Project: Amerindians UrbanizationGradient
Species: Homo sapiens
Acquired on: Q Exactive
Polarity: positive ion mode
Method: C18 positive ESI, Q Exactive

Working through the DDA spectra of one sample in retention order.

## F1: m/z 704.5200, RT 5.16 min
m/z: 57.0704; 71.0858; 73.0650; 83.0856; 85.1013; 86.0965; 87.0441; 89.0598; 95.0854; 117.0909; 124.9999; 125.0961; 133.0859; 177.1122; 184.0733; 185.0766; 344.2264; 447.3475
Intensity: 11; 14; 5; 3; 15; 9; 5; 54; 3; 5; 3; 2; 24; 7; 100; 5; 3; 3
annotation: C4H9+; C5H11+; C4H9O+; -; C6H13+; C5H12N+; C4H7O2+; -; -; C6H13O2+; -; -; -; -; C5H15NO4P+; -; -; -
-> phosphatidylcholine; PC 30:1; C38H74NO8P; [M+H]+.

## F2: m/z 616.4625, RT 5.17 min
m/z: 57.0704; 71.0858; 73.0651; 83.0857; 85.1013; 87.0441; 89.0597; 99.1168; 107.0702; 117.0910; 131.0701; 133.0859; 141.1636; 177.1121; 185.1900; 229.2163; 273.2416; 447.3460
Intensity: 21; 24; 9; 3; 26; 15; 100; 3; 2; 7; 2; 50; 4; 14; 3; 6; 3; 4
annotation: C4H9+; C5H11+; C4H9O+; C6H11+; C6H13+; C4H7O2+; C4H9O2+; C7H15+; C4H11O3+; C6H13O2+; C6H11O3+; C6H13O3+; -; C8H17O4+; C12H25O+; C14H29O2+; C16H33O3+; -
-> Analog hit: Polidocanol | CCCCCCCCCCCCOCCOCCOCCOCCOCCOCCOCCOCCOCCO | [M+NH4]+ | delta +15.9949 | +O. (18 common, 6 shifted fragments) That gives C30H62O11 ([M+NH4]+). Most simply an extra oxygen (hydroxylated or oxidized form), position undetermined.

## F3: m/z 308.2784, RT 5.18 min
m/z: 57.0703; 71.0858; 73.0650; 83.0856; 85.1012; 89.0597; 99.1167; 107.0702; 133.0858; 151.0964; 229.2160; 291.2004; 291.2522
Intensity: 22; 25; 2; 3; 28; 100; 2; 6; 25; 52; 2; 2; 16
annotation: C4H9+; C5H11+; -; -; C6H13+; -; -; C4H11O3+; -; C6H15O4+; -; -; C16H35O4+
-> C16H38NO4+; most likely C16H34O4 as [M+NH4]+. No structure assigned. (p = 0.98).
Ranked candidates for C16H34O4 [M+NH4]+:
- 2-[2-(2-decoxyethoxy)ethoxy]ethanol, CCCCCCCCCCOCCOCCOCCO: 0.49
- 2-[2-[2-(8-methylnonoxy)ethoxy]ethoxy]ethanol, CC(C)CCCCCCCOCCOCCOCCO: 0.14
- 2-[2-[2-(3-methylnonoxy)ethoxy]ethoxy]ethanol, CCCCCCC(C)CCOCCOCCOCCO: 0.06
- 2-[2-[2-(7-methylnonoxy)ethoxy]ethoxy]ethanol, CCC(C)CCCCCCOCCOCCOCCO: 0.04
- something else: 0.27

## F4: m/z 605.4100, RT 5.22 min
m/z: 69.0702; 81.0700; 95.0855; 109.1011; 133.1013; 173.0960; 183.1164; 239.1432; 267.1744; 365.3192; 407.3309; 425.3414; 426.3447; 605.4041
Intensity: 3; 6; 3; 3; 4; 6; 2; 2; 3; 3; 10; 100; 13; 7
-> No annotation.

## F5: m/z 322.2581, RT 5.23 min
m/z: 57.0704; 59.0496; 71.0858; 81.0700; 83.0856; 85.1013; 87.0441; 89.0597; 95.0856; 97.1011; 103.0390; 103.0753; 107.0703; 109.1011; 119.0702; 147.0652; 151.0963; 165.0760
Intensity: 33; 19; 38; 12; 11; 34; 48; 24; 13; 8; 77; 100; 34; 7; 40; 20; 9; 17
annotation: C4H9+; C3H7O+; C5H11+; C6H9+; C6H11+; C6H13+; C4H7O2+; C4H9O2+; C7H11+; C7H13+; C4H7O3+; C5H11O2+; C4H11O3+; C8H13+; C5H11O3+; C6H11O4+; C6H15O4+; C6H13O5+
-> C16H36NO5+; most likely C16H32O5 as [M+NH4]+. No structure assigned. (p = 0.97)

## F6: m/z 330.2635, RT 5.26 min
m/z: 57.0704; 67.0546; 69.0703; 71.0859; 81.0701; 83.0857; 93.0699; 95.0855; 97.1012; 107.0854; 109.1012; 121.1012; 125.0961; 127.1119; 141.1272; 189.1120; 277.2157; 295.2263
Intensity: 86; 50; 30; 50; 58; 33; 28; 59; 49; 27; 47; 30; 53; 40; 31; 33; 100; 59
annotation: C4H9+; C5H7+; C5H9+; C5H11+; C6H9+; C6H11+; C7H9+; C7H11+; C7H13+; C8H11+; C8H13+; -; C8H13O+; C8H15O+; C9H17O+; C9H17O4+; C18H29O2+; C18H31O3+
-> Composition C18H36NO4+; not identified further. (p = 1.00)

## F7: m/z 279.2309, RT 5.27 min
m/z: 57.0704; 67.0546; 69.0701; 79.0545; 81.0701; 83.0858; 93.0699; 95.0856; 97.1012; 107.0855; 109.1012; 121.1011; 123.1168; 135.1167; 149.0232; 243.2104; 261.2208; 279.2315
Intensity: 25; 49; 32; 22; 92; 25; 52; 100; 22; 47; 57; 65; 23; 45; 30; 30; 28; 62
annotation: C4H9+; C5H7+; C5H9+; C6H7+; C6H9+; C6H11+; C7H9+; C7H11+; C7H13+; C8H11+; C8H13+; -; C9H15+; C10H15+; -; C18H27+; C18H29O+; C18H31O2+ (precursor)
-> Composition C18H31O2+; not identified further. Likely class: Fatty Acyls. (p = 1.00)

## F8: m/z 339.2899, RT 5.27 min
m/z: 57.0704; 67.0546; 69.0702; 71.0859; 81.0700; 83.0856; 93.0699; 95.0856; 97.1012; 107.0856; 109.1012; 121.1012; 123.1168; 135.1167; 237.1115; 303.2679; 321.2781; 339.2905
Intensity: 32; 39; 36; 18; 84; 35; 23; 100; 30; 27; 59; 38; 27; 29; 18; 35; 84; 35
annotation: C4H9+; C5H7+; C5H9+; C5H11+; C6H9+; C6H11+; C7H9+; C7H11+; C7H13+; C8H11+; C8H13+; -; C9H15+; C10H15+; -; C21H35O+; C21H37O2+; C21H39O3+ (precursor)
-> Composition C21H39O3+; not identified further. (p = 1.00)

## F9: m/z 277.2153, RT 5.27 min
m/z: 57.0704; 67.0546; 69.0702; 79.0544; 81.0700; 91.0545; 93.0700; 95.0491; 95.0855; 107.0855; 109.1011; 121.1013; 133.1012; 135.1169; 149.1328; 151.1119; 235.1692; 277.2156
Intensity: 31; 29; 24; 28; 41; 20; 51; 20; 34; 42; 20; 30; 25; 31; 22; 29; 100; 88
annotation: C4H9+; C5H7+; C5H9+; C6H7+; C6H9+; C7H7+; C7H9+; C6H7O+; C7H11+; C8H11+; C8H13+; -; C10H13+; C10H15+; C11H17+; C10H15O+; C15H23O2+; C18H29O2+ (precursor)
-> Composition C18H29O2+; not identified further. (p = 1.00) Possibly an in-source product of F6.

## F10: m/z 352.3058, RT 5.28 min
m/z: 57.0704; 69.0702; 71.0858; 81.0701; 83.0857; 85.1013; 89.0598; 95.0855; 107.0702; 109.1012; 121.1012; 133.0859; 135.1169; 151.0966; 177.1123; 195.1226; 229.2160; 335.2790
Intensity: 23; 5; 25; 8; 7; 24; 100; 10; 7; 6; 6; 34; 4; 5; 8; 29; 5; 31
annotation: C4H9+; C5H9+; C5H11+; C6H9+; C6H11+; C6H13+; -; C7H11+; C4H11O3+; C8H13+; -; -; -; C6H15O4+; -; C8H19O5+; -; C18H39O5+
-> C18H42NO5+; most likely C18H38O5 as [M+NH4]+. No structure assigned. (p = 0.94).
Ranked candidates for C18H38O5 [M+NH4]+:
- 2-[2-[2-(2-decoxyethoxy)ethoxy]ethoxy]ethanol, CCCCCCCCCCOCCOCCOCCOCCO: 0.37
- 2-[2-[2-[2-(8-methylnonoxy)ethoxy]ethoxy]ethoxy]ethanol, CC(C)CCCCCCCOCCOCCOCCOCCO: 0.05
- something else: 0.58

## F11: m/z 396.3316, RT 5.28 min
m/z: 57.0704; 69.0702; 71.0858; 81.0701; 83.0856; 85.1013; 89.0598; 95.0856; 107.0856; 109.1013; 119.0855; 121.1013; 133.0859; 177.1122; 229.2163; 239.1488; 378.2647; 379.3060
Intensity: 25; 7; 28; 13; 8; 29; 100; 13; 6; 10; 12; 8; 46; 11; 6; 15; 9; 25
annotation: C4H9+; C5H9+; C5H11+; C6H9+; C6H11+; C6H13+; C4H9O2+; C7H11+; C8H11+; C8H13+; C9H11+; -; C6H13O3+; C8H17O4+; -; C10H23O6+; -; C20H43O6+
-> C20H46NO6+; most likely C20H42O6 as [M+NH4]+. No structure assigned. Likely class: Organooxygen compounds. (p = 0.95).
Ranked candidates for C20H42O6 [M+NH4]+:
- 2-[2-[2-[2-(2-decoxyethoxy)ethoxy]ethoxy]ethoxy]ethanol, CCCCCCCCCCOCCOCCOCCOCCOCCO: 0.52
- CCCCC(C)CCCCOCCOCCOCCOCCOCCO: 0.06
- CCCCCCC(C)CCOCCOCCOCCOCCOCCO: 0.05
- CC(C)CCCCCCCOCCOCCOCCOCCOCCO: 0.04
- CCCCCC(C)CCCOCCOCCOCCOCCOCCO: 0.04
- something else: 0.29

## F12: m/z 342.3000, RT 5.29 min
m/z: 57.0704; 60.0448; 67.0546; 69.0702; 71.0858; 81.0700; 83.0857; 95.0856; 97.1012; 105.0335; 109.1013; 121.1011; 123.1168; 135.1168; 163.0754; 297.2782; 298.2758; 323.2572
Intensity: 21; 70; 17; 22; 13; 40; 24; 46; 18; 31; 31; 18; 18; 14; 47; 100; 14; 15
annotation: C4H9+; C2H6NO+; C5H7+; C5H9+; C5H11+; C6H9+; C6H11+; C7H11+; C7H13+; C7H5O+; C8H13+; -; C9H15+; C10H15+; -; C19H37O2+; C18H36NO2+; -
-> Composition C20H40NO3+; not identified further. (p = 1.00)

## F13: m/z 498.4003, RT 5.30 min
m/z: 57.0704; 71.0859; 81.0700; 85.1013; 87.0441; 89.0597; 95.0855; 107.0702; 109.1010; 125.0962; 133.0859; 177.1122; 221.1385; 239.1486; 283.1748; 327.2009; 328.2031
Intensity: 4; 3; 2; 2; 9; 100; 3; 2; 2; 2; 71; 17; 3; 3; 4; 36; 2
annotation: -; -; -; -; C4H7O2+; C4H9O2+; -; -; -; -; C6H13O3+; C8H17O4+; -; -; -; C14H31O8+; -
-> C25H56NO8+; most likely C25H52O8 as [M+NH4]+. No structure assigned. (p = 0.94).
Ranked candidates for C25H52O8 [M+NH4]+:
- CCCCCCCCCCCOCCOCCOCCOCCOCCOCCOCCO: 0.10
- CCCCCCCCCC(C)OCCOCCOCCOCCOCCOCCOCCO (in silico): 0.03
- something else: 0.87

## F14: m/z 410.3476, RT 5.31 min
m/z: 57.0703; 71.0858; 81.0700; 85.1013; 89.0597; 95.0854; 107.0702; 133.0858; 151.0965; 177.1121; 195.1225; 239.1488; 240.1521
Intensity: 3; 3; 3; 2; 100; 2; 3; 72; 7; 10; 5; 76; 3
annotation: -; -; -; -; -; -; -; -; C6H15O4+; -; C8H19O5+; C10H23O6+; -
-> C21H48NO6+; most likely C21H44O6 as [M+NH4]+. No structure assigned. Likely class: Organooxygen compounds. (p = 0.98).
Ranked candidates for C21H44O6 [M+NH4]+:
- 2-[2-[2-[2-(2-undecoxyethoxy)ethoxy]ethoxy]ethoxy]ethanol, CCCCCCCCCCCOCCOCCOCCOCCOCCO: 0.43
- CCCCCCCCCC(C)OCCOCCOCCOCCOCCO: 0.19
- CCCCCCCCC(CC)OCCOCCOCCOCCOCCO: 0.06
- something else: 0.32

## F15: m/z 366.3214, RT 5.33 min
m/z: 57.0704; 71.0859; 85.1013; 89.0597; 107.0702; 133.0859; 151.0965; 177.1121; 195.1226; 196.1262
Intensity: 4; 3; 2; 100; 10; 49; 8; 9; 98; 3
annotation: C4H9+; -; -; -; C4H11O3+; -; C6H15O4+; -; C8H19O5+; -
-> C19H44NO5+; most likely C19H40O5 as [M+NH4]+. No structure assigned. Likely class: Organooxygen compounds. (p = 0.99).
Ranked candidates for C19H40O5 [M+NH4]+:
- 2-[2-[2-(2-undecoxyethoxy)ethoxy]ethoxy]ethanol, CCCCCCCCCCCOCCOCCOCCOCCO: 0.49
- something else: 0.51

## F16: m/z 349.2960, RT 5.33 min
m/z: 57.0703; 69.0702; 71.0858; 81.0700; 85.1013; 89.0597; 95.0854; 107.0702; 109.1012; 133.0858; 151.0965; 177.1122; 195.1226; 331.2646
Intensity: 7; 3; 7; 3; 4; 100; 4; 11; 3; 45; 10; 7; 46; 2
annotation: C4H9+; -; C5H11+; -; C6H13+; -; C7H11+; C4H11O3+; -; -; C6H15O4+; -; C8H19O5+; -
-> C19H41O5+; most likely C19H40O5 as [M+H]+. No structure assigned. (p = 0.97).
Ranked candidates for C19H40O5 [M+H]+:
- 2-[2-[2-(2-undecoxyethoxy)ethoxy]ethoxy]ethanol, CCCCCCCCCCCOCCOCCOCCOCCO: 0.30
- 2-[2-[2-[2-(3-methyldecoxy)ethoxy]ethoxy]ethoxy]ethanol, CCCCCCCC(C)CCOCCOCCOCCOCCO: 0.06
- 2-[2-[2-[2-(2-methyldecoxy)ethoxy]ethoxy]ethoxy]ethanol, CCCCCCCCC(C)COCCOCCOCCOCCO: 0.05
- 2-[2-[2-[2-(9-methyldecoxy)ethoxy]ethoxy]ethoxy]ethanol, CC(C)CCCCCCCCOCCOCCOCCOCCO: 0.04
- 2-[2-[2-[2-(4-methyldecoxy)ethoxy]ethoxy]ethoxy]ethanol, CCCCCCC(C)CCCOCCOCCOCCOCCO: 0.03
- something else: 0.52

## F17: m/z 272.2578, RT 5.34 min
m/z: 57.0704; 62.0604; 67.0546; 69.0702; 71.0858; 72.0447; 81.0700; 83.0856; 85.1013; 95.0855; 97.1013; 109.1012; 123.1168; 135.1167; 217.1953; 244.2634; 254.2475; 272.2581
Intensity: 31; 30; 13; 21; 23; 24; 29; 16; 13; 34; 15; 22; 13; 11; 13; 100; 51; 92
annotation: C4H9+; C2H8NO+; C5H7+; C5H9+; C5H11+; C3H6NO+; C6H9+; C6H11+; C6H13+; C7H11+; C7H13+; C8H13+; C9H15+; C10H15+; -; C15H34NO+; C16H32NO+; C16H34NO2+ (precursor)
-> Composition C16H34NO2+; not identified further. (p = 1.00)

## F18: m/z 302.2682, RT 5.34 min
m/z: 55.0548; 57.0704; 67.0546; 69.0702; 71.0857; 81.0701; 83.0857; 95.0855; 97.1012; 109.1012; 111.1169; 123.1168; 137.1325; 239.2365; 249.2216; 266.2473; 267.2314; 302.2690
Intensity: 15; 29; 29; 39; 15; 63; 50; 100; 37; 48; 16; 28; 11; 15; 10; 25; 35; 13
annotation: C4H7+; C4H9+; C5H7+; C5H9+; C5H11+; C6H9+; C6H11+; C7H11+; C7H13+; C8H13+; C8H15+; C9H15+; C10H17+; C16H31O+; C17H29O+; C17H32NO+; C17H31O2+; C17H36NO3+ (precursor)
-> Composition C17H36NO3+; not identified further. (p = 0.98)

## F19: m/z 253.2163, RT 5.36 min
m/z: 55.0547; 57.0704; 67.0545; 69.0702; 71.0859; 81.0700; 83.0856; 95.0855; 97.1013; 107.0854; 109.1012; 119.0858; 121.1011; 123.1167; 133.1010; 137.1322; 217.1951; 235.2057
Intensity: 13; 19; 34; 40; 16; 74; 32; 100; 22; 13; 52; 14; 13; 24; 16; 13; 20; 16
annotation: C4H7+; C4H9+; C5H7+; C5H9+; C5H11+; C6H9+; C6H11+; C7H11+; C7H13+; C8H11+; C8H13+; C9H11+; -; C9H15+; C10H13+; C10H17+; C16H25+; C16H27O+
-> Composition C16H29O2+; not identified further. Likely class: Fatty Acyls. (p = 1.00)

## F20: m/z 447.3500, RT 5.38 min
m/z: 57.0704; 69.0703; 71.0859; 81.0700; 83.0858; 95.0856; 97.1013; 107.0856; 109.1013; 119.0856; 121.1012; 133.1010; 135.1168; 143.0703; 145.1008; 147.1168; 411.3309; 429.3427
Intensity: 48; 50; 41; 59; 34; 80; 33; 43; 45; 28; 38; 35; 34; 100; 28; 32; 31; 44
annotation: C4H9+; C5H9+; C5H11+; C6H9+; C6H11+; C7H11+; C7H13+; C8H11+; C8H13+; C9H11+; -; C10H13+; C10H15+; C7H11O3+; C11H13+; C11H15+; -; -
-> Composition C28H47O4+; not identified further. (p = 0.98)
